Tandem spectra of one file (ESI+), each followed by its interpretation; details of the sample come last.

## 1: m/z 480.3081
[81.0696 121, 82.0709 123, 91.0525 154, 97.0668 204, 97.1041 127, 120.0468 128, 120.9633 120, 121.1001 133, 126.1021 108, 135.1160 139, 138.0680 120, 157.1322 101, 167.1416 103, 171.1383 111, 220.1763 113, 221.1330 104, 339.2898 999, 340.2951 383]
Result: LPE 18:1, C23H46NO7P, [M+H]+; lysophosphatidylethanolamine by its class-specific fragments. It comes off at 404 s.
Peaks:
339.2898 = C21H39O3+ (loss of C2H8NO4P)
221.1330 = C17H17+
171.1383 = C10H19O2+
135.1160 = C10H15+
121.1001 = C9H13+
81.0696 = C6H9+

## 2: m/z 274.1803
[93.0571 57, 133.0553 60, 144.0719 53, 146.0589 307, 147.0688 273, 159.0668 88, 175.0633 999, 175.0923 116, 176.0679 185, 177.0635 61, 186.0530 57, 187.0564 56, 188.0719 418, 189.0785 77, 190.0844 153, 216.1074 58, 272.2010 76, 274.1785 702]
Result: Likely formula C17H23NO2 ([M+H]+, ion C17H24NO2+). Class: Quinolines and derivatives. (p = 0.92). It comes off at 479 s.
Structure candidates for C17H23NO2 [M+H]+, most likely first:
0.10 3-hydroxy-2-octyl-1H-quinolin-4-one, CCCCCCCCc1nc2ccccc2c(O)c1O (in silico)
0.03 CCCCCCCc1[nH]c2ccccc2c(=O)c1OC (in silico)
0.87 not listed
Peaks:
274.1785 = C17H24NO2+ (precursor)
188.0719 = C11H10NO2+ (loss of C6H14)
146.0589 = C9H8NO+ (loss of C8H16O)

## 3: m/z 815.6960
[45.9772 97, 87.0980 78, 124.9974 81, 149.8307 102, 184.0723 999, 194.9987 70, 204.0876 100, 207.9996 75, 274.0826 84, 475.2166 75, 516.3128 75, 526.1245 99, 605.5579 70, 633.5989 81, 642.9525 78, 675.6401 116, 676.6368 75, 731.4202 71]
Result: sphingomyelin; SM 42:1;O2; C47H95N2O6P; [M+H]+. It comes off at 429 s.
Peaks:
676.6368 = C40H87NO4P+ (loss of C7H9NO2)
605.5579 = C38H73N2O3+
274.0826 = C11H17NO5P+
207.9996 = C5H7NO6P+
184.0723 = C5H15NO4P+
124.9974 = C4HN2O3+

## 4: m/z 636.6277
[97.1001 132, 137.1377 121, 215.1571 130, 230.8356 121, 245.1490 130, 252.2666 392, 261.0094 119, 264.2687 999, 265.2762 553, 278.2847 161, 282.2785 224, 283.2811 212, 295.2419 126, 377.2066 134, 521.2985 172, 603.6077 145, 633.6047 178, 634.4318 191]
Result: Lipid: Cer 18:1;O2/23:0 (C41H81NO3, [M+H]+). Double-bond positions are not determined. It comes off at 658 s.
Peaks:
282.2785 = C18H36NO+
278.2847 = C19H36N+
264.2687 = C18H34N+
252.2666 = C17H34N+
97.1001 = C7H13+

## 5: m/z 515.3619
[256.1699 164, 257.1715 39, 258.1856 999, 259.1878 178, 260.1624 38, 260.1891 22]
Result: The ion is C34H47N2O2+. (p = 0.99). It comes off at 349 s.
Peaks:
258.1856 = C17H24NO+
256.1699 = C17H22NO+

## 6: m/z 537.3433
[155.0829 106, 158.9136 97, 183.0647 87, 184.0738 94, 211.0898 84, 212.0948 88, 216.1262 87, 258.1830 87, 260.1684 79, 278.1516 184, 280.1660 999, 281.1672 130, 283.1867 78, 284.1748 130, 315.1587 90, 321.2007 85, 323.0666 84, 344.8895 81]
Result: The ion is C34H46N2NaO2+. Another ion of the same compound would help confirm this. (p = 0.96). It comes off at 350 s.
Peaks:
280.1660 = C17H23NNaO+
278.1516 = C17H21NNaO+
258.1830 = C15H25NNaO+
184.0738 = C10H11NNaO+

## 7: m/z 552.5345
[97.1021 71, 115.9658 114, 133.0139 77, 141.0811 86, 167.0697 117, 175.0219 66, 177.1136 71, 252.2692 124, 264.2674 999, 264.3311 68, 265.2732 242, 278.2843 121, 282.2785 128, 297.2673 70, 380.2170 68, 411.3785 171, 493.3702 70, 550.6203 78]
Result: Lipid: Cer 18:1;O2/17:0 (C35H69NO3, [M+H]+). Double-bond positions are not determined. It comes off at 565 s.
Peaks:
282.2785 = C18H36NO+
278.2843 = C19H36N+
264.2674 = C18H34N+
252.2692 = C17H34N+
97.1021 = C7H13+

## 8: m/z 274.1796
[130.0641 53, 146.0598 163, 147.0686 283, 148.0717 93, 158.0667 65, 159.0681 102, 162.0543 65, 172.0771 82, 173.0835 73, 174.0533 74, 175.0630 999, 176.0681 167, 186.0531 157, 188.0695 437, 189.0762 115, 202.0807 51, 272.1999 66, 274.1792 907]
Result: Likely formula C17H23NO2 ([M+H]+, ion C17H24NO2+). Class: Quinolines and derivatives. (p = 0.93). It comes off at 413 s.
Structure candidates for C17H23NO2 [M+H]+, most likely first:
0.10 3-hydroxy-2-octyl-1H-quinolin-4-one, CCCCCCCCc1nc2ccccc2c(O)c1O (in silico)
0.03 CCCCCCCc1[nH]c2ccccc2c(=O)c1OC (in silico)
0.87 not listed
Peaks:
274.1792 = C17H24NO2+ (precursor)
188.0695 = C11H10NO2+ (loss of C6H14)
172.0771 = C11H10NO+ (loss of C6H14O)
162.0543 = C9H8NO2+ (loss of C8H16)
146.0598 = C9H8NO+ (loss of C8H16O)
130.0641 = C9H8N+ (loss of C8H16O2)

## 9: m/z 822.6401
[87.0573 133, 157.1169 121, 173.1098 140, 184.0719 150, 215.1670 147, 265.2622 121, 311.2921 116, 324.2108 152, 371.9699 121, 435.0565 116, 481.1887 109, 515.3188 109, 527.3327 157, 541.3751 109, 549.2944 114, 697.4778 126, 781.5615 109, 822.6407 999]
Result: ether phosphatidylcholine; PC O-40:5; C48H88NO7P; [M+H]+. Only the total of carbons and double bonds is known. It comes off at 717 s.
Peaks:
822.6407 = C48H89NO7P+ (precursor)
311.2921 = C20H39O2+
184.0719 = C5H15NO4P+

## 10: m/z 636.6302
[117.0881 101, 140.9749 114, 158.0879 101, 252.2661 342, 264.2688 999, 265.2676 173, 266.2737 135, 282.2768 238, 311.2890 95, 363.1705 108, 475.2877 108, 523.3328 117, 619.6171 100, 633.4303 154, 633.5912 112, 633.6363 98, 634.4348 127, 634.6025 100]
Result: [M+H]+ of Cer 18:1;O2/23:0, C41H81NO3 (rule-based lipid annotation). Double-bond positions are not determined. It comes off at 622 s.
Peaks:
264.2688 = C18H34N+

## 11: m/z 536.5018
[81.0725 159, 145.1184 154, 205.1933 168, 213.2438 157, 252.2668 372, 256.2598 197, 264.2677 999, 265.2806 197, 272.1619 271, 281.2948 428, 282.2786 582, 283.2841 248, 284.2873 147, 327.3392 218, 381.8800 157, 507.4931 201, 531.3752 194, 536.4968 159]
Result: Cer 18:1;O2/16:1, C34H65NO3, [M+H]+; ceramide by its class-specific fragments. Double-bond positions are not determined. It comes off at 707 s.
Peaks:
282.2786 = C18H36NO+
264.2677 = C18H34N+
252.2668 = C17H34N+

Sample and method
Source given for the study: Homo sapiens
Instrument: maXis
Preparation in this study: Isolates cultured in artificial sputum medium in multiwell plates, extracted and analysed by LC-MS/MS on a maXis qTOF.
Material: culture
Medium: artificial sputum medium
Dataset: CF Strains ASM Media
